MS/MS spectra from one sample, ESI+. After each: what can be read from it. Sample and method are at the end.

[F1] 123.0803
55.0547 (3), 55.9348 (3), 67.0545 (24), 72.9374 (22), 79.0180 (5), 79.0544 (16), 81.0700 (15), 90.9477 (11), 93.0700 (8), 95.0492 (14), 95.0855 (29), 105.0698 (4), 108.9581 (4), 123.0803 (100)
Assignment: The ion is C8H11O+. Eluted at 2.1 min.
Peak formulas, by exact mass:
123.0803: precursor
105.0698: C8H9+ (loss of H2O)
95.0855: C7H11+ (loss of CO)
95.0492: C6H7O+ (loss of C2H4)
93.0700: C7H9+ (loss of CH2O)
81.0700: C6H9+ (loss of C2H2O)
79.0544: C6H7+ (loss of C2H4O)
79.0180: C5H3O+ (loss of C3H8)
67.0545: C5H7+ (loss of C3H4O)
55.0547: C4H7+ (loss of C4H4O)

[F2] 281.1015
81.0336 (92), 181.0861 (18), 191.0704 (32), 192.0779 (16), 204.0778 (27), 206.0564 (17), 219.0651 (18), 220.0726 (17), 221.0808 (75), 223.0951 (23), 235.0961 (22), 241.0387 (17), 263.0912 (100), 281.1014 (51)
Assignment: The ion is C14H17O6+. Eluted at 2.1 min.
Peak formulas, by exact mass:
281.1014: precursor
263.0912: C14H15O5+ (loss of H2O)
235.0961: C13H15O4+ (loss of CH2O2)
221.0808: C12H13O4+ (loss of C2H4O2)
220.0726: C12H12O4+•
219.0651: C12H11O4+ (loss of C2H6O2)
206.0564: C11H10O4+•
204.0778: C12H12O3+•
192.0779: C11H12O3+•
191.0704: C11H11O3+ (loss of C3H6O3)
181.0861: C10H13O3+
81.0336: C5H5O+

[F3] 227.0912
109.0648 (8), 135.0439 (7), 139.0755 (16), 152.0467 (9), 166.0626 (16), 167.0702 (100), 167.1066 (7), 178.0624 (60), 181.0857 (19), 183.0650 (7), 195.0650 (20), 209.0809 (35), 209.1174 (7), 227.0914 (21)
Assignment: Likely formula C11H14O5 ([M+H]+, ion C11H15O5+). Eluted at 2.1 min.
Peak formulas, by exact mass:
227.0914: precursor
209.0809: C11H13O4+ (loss of H2O)
195.0650: C10H11O4+ (loss of CH4O)
183.0650: C9H11O4+ (loss of C2H4O)
181.0857: C10H13O3+ (loss of CH2O2)
178.0624: C10H10O3+•
167.0702: C9H11O3+ (loss of C2H4O2)
166.0626: C9H10O3+•
139.0755: C8H11O2+ (loss of C3H4O3)
135.0439: C8H7O2+ (loss of C3H8O3)
109.0648: C7H9O+

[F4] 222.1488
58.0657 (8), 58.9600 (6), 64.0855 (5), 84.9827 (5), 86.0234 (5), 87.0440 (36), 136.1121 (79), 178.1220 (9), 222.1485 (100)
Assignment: The ion is C13H20NO2+. Eluted at 2.0 min.
Peak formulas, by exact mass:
222.1485: precursor
178.1220: C11H16NO+ (loss of C2H4O)
136.1121: C9H14N+ (loss of C4H6O2)
87.0440: C4H7O2+
86.0234: C3H4NO2+
58.0657: C3H8N+

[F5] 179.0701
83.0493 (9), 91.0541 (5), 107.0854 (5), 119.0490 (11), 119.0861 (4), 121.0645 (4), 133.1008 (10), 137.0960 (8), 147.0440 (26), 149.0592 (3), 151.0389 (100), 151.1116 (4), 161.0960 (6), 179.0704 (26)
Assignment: The ion is C10H11O3+. Eluted at 2.1 min.
Peak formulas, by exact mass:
179.0704: precursor
151.0389: C8H7O3+ (loss of C2H4)
147.0440: C9H7O2+ (loss of CH4O)
121.0645: C8H9O+ (loss of C2H2O2)
119.0490: C8H7O+ (loss of C2H4O2)
107.0854: C8H11+ (loss of C2O3)
91.0541: C7H7+ (loss of C3H4O3)
83.0493: C5H7O+ (loss of C5H4O2)
Candidates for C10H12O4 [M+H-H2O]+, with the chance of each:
beta-Hydroxypropiovanillone, COc1cc(C(=O)CCO)ccc1O, p=34%
something else, p=66%

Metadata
Source given for the study: environmental samples
Mass spectrometer: Q Exactive
Sample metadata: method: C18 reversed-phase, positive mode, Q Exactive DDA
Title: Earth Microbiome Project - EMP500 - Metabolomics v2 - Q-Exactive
